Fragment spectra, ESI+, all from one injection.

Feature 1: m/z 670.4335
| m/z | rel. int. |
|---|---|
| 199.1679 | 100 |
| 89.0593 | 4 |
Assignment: C32H64NO13+; most likely C32H60O13 as [M+NH4]+. No structure assigned. Class: Furofurans. (p = 0.98). Observed at 1.5 min. CE 27.
Possible structures for C32H60O13 [M+NH4]+ (probability): CCCCCCCCCC(=O)OCCOCCOCCOCCOCCOCCOCCOCCOC(=O)CCCCC(=O)O: 0.08; CCCCCCCCCC(=O)OCCOCCOCCOCCOCCOCCOCCOCCOC1COC2C(O)COC12 (in silico): 0.05; not listed: 0.87
Assigned peaks: 199.1679 C12H23O2+; 89.0593 C4H9O2+

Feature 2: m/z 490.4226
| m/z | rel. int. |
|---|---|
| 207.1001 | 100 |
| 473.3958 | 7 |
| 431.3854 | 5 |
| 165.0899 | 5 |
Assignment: Tentative: alpha-TOCHOPHERYL ACETATE (C31H52O3, [M+NH4]+), CC(=O)Oc1c(C)c(C)c2c(c1C)CCC(C)(CCCC(C)CCCC(C)CCCC(C)C)O2, or a close isomer. Branching and double-bond position are not determined by this spectrum. Belongs to Lipids and lipid-like molecules > Prenol lipids. Observed at 1.5 min. CE 27.
Assigned peaks: 431.3854 C29H51O2+; 207.1001 C12H15O3+; 165.0899 C10H13O2+

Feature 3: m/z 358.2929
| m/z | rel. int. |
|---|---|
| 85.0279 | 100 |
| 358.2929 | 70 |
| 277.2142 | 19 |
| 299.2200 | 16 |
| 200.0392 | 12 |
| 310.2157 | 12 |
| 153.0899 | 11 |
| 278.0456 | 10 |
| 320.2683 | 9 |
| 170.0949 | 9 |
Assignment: The ion is C20H40NO4+. Class: Fatty Acyls. (p = 0.99). Observed at 1.5 min. CE 27.
Assigned peaks: 358.2929 C20H40NO4+ (precursor); 299.2200 C17H31O4+; 277.2142 C18H29O2+; 153.0899 C9H13O2+; 85.0279 C4H5O2+

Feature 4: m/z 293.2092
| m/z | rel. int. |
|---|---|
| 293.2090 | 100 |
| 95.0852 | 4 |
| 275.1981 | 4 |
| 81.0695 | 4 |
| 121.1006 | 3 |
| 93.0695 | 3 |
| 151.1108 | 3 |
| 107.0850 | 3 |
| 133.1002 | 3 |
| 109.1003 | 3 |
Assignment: The ion is C18H29O3+. Class: Fatty Acyls. (p = 1.00). Observed at 1.5 min. CE 27.
Assigned peaks: 293.2090 C18H29O3+ (precursor); 275.1981 C18H27O2+; 151.1108 C10H15O+; 133.1002 C10H13+; 121.1006 C9H13+; 109.1003 C8H13+; 107.0850 C8H11+; 95.0852 C7H11+; 93.0695 C7H9+; 81.0695 C6H9+

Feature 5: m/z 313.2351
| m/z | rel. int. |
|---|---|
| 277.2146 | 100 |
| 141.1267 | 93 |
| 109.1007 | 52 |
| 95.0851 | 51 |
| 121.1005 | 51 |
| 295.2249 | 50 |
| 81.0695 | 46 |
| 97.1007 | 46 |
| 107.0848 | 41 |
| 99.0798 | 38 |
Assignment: The ion is C18H33O4+. This ion alone may not settle the call. (p = 0.96). Observed at 1.6 min. CE 27.
Assigned peaks: 295.2249 C18H31O3+; 277.2146 C18H29O2+; 141.1267 C9H17O+; 121.1005 C9H13+; 109.1007 C8H13+; 107.0848 C8H11+; 99.0798 C6H11O+; 97.1007 C7H13+; 95.0851 C7H11+; 81.0695 C6H9+

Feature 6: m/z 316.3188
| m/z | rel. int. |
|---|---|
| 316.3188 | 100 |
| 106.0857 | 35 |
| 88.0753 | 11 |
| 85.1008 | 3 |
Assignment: The ion is C19H42NO2+. (p = 1.00). Observed at 1.6 min. CE 27.
Assigned peaks: 316.3188 C19H42NO2+ (precursor); 85.1008 C6H13+

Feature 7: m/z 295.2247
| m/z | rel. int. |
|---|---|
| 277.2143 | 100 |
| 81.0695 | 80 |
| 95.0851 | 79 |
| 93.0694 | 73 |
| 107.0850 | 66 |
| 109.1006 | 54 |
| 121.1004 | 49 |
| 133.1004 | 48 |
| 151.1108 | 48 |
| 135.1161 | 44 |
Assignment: Best ion formula, uncertain: C18H31O3+. (p = 0.80). Observed at 1.6 min. CE 27.
Assigned peaks: 277.2143 C18H29O2+; 151.1108 C10H15O+; 135.1161 C10H15+; 133.1004 C10H13+; 121.1004 C9H13+; 109.1006 C8H13+; 107.0850 C8H11+; 95.0851 C7H11+; 93.0694 C7H9+; 81.0695 C6H9+

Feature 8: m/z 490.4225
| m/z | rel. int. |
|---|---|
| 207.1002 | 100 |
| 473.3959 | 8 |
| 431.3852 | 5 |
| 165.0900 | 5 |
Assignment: C31H52O3, [M+NH4]+: alpha-TOCHOPHERYL ACETATE or an isomer (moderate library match). CC(=O)Oc1c(C)c(C)c2c(c1C)CCC(C)(CCCC(C)CCCC(C)CCCC(C)C)O2 Chain isomers are possible. Belongs to Prenol lipids. Observed at 1.6 min. CE 27.
Assigned peaks: 431.3852 C29H51O2+; 207.1002 C12H15O3+; 165.0900 C10H13O2+

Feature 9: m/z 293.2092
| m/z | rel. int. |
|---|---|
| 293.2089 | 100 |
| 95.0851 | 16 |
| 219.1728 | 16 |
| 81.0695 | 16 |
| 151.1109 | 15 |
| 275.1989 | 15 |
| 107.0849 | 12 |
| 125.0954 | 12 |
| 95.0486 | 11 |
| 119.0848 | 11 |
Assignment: The ion is C18H29O3+. Class: Fatty Acyls. (p = 0.98). Observed at 1.6 min. CE 27.
Assigned peaks: 293.2089 C18H29O3+ (precursor); 275.1989 C18H27O2+; 219.1728 C15H23O+; 151.1109 C10H15O+; 125.0954 C8H13O+; 119.0848 C9H11+; 107.0849 C8H11+; 95.0851 C7H11+; 95.0486 C6H7O+; 81.0695 C6H9+

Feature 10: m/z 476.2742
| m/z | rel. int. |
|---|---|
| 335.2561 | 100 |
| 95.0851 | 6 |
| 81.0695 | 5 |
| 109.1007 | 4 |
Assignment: The ion is C23H43NO7P+. Class: Glycerophospholipids. (p = 0.97). Observed at 1.7 min. CE 27.
Assigned peaks: 335.2561 C21H35O3+; 109.1007 C8H13+; 95.0851 C7H11+; 81.0695 C6H9+

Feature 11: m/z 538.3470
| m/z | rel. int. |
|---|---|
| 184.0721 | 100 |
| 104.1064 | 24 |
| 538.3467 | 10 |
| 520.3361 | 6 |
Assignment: C26H53NO8P+; most likely C26H52NO8P as [M+H]+. No structure assigned. Class: Glycerophospholipids. (p = 0.98). Observed at 1.7 min. CE 27.
Assigned peaks: 538.3467 C26H53NO8P+ (precursor); 520.3361 C26H51NO7P+; 184.0721 C5H15NO4P+; 104.1064 C5H14NO+

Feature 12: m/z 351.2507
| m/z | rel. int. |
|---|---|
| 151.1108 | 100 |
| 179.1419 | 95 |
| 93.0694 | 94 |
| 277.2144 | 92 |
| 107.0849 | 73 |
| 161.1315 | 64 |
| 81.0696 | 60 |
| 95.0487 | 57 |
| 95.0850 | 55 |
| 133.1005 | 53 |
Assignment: The ion is C21H35O4+. (p = 1.00). Observed at 1.7 min. CE 27.
Assigned peaks: 277.2144 C18H29O2+; 179.1419 C12H19O+; 161.1315 C12H17+; 151.1108 C10H15O+; 133.1005 C10H13+; 107.0849 C8H11+; 95.0850 C7H11+; 95.0487 C6H7O+; 93.0694 C7H9+; 81.0696 C6H9+

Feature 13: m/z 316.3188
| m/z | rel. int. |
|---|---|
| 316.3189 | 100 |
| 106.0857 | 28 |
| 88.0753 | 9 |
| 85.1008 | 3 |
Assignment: The ion is C19H42NO2+. (p = 1.00). Observed at 1.7 min. CE 27.
Assigned peaks: 316.3189 C19H42NO2+ (precursor); 85.1008 C6H13+

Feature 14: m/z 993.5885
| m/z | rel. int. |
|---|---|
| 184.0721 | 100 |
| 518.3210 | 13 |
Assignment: No confident match or formula. Observed at 1.7 min. CE 27.

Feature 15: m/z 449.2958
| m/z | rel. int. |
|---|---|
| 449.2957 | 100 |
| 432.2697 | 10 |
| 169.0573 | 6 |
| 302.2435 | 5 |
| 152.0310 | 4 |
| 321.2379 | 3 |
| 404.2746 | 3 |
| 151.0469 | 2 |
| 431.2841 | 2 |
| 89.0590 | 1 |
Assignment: C23H42N2NaO5+; most likely C23H42N2O5 as [M+Na]+. No structure assigned. Class: Carboxylic acids and derivatives. (p = 0.92). Observed at 1.8 min. CE 27.
Possible structures for C23H42N2O5 [M+Na]+ (probability): CCCCCCCCCC(=O)CCCCCCCC(=O)NC(CCC(N)=O)C(=O)O (in silico): 0.04; CCCCCCCC(=O)CCCCCCCCCC(=O)NC(CCC(N)=O)C(=O)O (in silico): 0.03; CCCCCCCCC(=O)CCCCCCCCC(=O)NC(CCC(N)=O)C(=O)O (in silico): 0.03; not listed: 0.90
Assigned peaks: 449.2957 C23H42N2NaO5+ (precursor); 432.2697 C23H39NNaO5+; 431.2841 C23H40N2NaO4+; 404.2746 C22H39NNaO4+; 169.0573 C5H10N2NaO3+; 152.0310 C5H7NNaO3+; 151.0469 C5H8N2NaO2+

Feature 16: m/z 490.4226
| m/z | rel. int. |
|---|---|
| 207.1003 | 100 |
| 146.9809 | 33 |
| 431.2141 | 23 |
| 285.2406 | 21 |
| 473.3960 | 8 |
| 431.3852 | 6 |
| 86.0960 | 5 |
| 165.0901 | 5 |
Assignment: alpha-TOCHOPHERYL ACETATE, CC(=O)Oc1c(C)c(C)c2c(c1C)CCC(C)(CCCC(C)CCCC(C)CCCC(C)C)O2 or a close isomer (C31H52O3, [M+NH4]+). Class: Prenol lipids. (p = 0.94). Observed at 1.8 min. CE 27.
Possible structures for C31H52O3 [M+NH4]+ (probability): alpha-TOCHOPHERYL ACETATE, CC(=O)Oc1c(C)c(C)c2c(c1C)CCC(C)(CCCC(C)CCCC(C)CCCC(C)C)O2: 0.29; CCCCCCCCCCCCCCCCC1(C)CCc2c(C)c(OC(C)=O)c(C)c(C)c2O1: 0.05; CC(=O)Oc1c(C)c(C)c2c(c1C)CCC(C)(CCCCC(C)CCCC(C)CCC(C)C)O2: 0.04; CCC(C)CCCC(C)CCCC(C)CCC1(C)CCc2c(C)c(OC(C)=O)c(C)c(C)c2O1: 0.03; CCC(CCCC(C)CCCC(C)C)CCC1(C)CCc2c(C)c(OC(C)=O)c(C)c(C)c2O1: 0.03; not listed: 0.56
Assigned peaks: 473.3960 C31H53O3+; 431.3852 C29H51O2+; 285.2406 C17H33O3+; 207.1003 C12H15O3+; 165.0901 C10H13O2+

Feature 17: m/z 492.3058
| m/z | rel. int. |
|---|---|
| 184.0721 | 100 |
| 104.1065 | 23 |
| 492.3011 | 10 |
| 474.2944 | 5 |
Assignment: Fragments are those of a lysophosphatidylcholine. Mass fits LPC 16:2, C24H46NO7P, as [M+H]+. Observed at 1.8 min. CE 27.
Assigned peaks: 492.3011 C24H47NO7P+ (precursor); 474.2944 C24H45NO6P+; 184.0721 C5H15NO4P+; 104.1065 C5H14NO+

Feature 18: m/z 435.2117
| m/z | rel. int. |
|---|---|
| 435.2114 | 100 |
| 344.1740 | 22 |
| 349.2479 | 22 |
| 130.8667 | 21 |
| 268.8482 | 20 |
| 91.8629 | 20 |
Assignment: No annotation. Observed at 1.8 min. CE 27.

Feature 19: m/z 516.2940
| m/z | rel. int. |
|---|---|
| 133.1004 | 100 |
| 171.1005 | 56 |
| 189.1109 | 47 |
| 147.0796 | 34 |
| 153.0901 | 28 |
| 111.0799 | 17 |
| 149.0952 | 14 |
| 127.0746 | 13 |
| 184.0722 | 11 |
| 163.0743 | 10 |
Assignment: C29H42NO7+; most likely C29H38O7 as [M+NH4]+. No structure assigned. (p = 0.93). Observed at 1.8 min. CE 27.
Assigned peaks: 189.1109 C9H17O4+; 171.1005 C9H15O3+; 163.0743 C10H11O2+; 153.0901 C9H13O2+; 149.0952 C10H13O+; 147.0796 C10H11O+; 133.1004 C10H13+; 127.0746 C7H11O2+; 111.0799 C7H11O+

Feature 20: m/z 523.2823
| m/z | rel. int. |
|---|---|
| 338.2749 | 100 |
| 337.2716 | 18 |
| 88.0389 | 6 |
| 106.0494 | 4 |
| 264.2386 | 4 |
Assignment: The ion is C26H45NaO7P+. This ion alone may not settle the call. (p = 0.95). Observed at 1.8 min. CE 27.

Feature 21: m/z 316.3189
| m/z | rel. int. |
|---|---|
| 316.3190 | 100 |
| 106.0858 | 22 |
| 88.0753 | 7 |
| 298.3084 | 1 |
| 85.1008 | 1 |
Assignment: The ion is C19H42NO2+. (p = 1.00). Observed at 1.8 min. CE 27.
Assigned peaks: 316.3190 C19H42NO2+ (precursor); 298.3084 C19H40NO+; 85.1008 C6H13+

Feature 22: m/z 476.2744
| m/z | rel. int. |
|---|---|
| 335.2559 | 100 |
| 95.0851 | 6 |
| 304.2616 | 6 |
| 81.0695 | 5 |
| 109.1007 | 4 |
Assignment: lysophosphatidylethanolamine; LPE 18:3; C23H42NO7P; [M+H]+. Observed at 1.9 min. CE 27.
Assigned peaks: 335.2559 C21H35O3+; 304.2616 C20H34NO+; 109.1007 C8H13+; 95.0851 C7H11+; 81.0695 C6H9+

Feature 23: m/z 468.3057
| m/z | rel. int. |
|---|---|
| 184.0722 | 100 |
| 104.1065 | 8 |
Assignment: [M+H]+ of LPC 14:0, C22H46NO7P (rule-based lipid annotation). Observed at 1.9 min. CE 27.
Assigned peaks: 184.0722 C5H15NO4P+; 104.1065 C5H14NO+

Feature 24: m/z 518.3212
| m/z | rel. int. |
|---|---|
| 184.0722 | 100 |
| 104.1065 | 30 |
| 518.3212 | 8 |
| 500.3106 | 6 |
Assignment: Level 3: LPC 18:3 | C26H48NO7P | [M+H]+. Observed at 1.9 min. CE 27.
Assigned peaks: 518.3212 C26H49NO7P+ (precursor); 500.3106 C26H47NO6P+; 184.0722 C5H15NO4P+; 104.1065 C5H14NO+

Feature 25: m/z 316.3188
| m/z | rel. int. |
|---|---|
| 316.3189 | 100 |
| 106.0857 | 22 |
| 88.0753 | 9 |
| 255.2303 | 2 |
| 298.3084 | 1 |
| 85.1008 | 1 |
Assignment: The ion is C19H42NO2+. (p = 1.00). Observed at 1.9 min. CE 27.
Assigned peaks: 316.3189 C19H42NO2+ (precursor); 298.3084 C19H40NO+; 85.1008 C6H13+

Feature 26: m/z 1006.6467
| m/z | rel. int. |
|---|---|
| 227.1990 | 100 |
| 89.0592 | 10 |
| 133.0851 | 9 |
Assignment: Not annotated. Observed at 2.0 min. CE 27.

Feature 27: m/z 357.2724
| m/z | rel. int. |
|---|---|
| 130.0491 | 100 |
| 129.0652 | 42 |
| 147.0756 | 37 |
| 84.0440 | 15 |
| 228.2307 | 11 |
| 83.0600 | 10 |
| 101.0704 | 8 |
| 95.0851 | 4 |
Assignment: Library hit: Gln-C14:0; C19H36N2O4; [M+H]+; CCCCCCCCCCCCCC(=O)NC(CCC(N)=O)C(=O)O. Chain isomers are possible. Observed at 2.0 min. CE 27.
Assigned peaks: 228.2307 C14H30NO+; 147.0756 C5H11N2O3+; 130.0491 C5H8NO3+; 129.0652 C5H9N2O2+; 101.0704 C4H9N2O+; 95.0851 C7H11+; 84.0440 C4H6NO+; 83.0600 C4H7N2+

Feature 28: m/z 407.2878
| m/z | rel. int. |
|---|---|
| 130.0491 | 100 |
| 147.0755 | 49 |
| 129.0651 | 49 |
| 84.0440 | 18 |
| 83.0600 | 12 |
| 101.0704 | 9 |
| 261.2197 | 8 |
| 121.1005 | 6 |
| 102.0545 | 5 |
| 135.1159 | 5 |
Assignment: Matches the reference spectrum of FA 18:3 amide of glutamine: C23H38N2O4, ion [M+H]+. Class: N-acyl amide. Observed at 2.0 min. CE 27.
Assigned peaks: 261.2197 C18H29O+; 147.0755 C5H11N2O3+; 135.1159 C10H15+; 130.0491 C5H8NO3+; 129.0651 C5H9N2O2+; 121.1005 C9H13+; 102.0545 C4H8NO2+; 101.0704 C4H9N2O+; 84.0440 C4H6NO+; 83.0600 C4H7N2+

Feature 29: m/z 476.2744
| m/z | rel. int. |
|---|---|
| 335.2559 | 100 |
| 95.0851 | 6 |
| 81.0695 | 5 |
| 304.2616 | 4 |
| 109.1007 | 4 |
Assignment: lysophosphatidylethanolamine; LPE 18:3; C23H42NO7P; [M+H]+. Observed at 2.0 min. CE 27.
Assigned peaks: 335.2559 C21H35O3+; 304.2616 C20H34NO+; 109.1007 C8H13+; 95.0851 C7H11+; 81.0695 C6H9+

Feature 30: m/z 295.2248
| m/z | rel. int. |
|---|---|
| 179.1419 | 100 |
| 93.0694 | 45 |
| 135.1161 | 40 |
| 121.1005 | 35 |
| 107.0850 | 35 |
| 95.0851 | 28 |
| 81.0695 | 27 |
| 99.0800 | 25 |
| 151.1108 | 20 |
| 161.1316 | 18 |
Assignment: C18H31O3+; most likely C18H30O3 as [M+H]+. No structure assigned. (p = 0.93). Observed at 2.1 min. CE 27.
Assigned peaks: 179.1419 C12H19O+; 161.1316 C12H17+; 151.1108 C10H15O+; 135.1161 C10H15+; 121.1005 C9H13+; 107.0850 C8H11+; 99.0800 C6H11O+; 95.0851 C7H11+; 93.0694 C7H9+; 81.0695 C6H9+

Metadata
Species: Helicoverpa armigera
Acquired on: Thermo Fusion Tribrid Orbitrap
Study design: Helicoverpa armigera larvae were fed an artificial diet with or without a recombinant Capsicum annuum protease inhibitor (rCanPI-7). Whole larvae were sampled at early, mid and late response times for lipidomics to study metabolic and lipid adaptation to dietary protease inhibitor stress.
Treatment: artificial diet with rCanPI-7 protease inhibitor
Method: positive mode
Medium: artificial diet
Time: mid response (12-24 h)
Material: whole larvae
Title: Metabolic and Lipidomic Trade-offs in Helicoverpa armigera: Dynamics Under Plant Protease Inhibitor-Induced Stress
